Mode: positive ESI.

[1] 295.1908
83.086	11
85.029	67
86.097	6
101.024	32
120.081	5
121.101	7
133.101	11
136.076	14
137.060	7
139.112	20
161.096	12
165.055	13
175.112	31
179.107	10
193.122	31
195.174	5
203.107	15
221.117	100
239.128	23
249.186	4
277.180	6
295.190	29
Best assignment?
Likely formula C17H26O4 ([M+H]+, ion C17H27O4+). Confidence 0.75. Retention 6.2 min.

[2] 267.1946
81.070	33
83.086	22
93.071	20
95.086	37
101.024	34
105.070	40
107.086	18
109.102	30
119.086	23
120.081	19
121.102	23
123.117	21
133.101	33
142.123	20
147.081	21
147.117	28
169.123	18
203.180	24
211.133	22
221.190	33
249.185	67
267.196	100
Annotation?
Formula only (level 4): ion C16H27O3+; adduct uncertain. Retention 6.3 min.

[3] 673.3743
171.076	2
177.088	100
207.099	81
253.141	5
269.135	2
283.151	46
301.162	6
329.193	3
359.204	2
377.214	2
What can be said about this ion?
Unassigned. Retention 6.3 min.

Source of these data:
Instrument: Q Exactive
Preparation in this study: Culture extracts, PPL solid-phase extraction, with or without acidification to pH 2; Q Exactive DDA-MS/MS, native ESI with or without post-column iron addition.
Medium: iron-free medium
Run type: medium control
Extract: PPL SPE, acidified to pH 2
Data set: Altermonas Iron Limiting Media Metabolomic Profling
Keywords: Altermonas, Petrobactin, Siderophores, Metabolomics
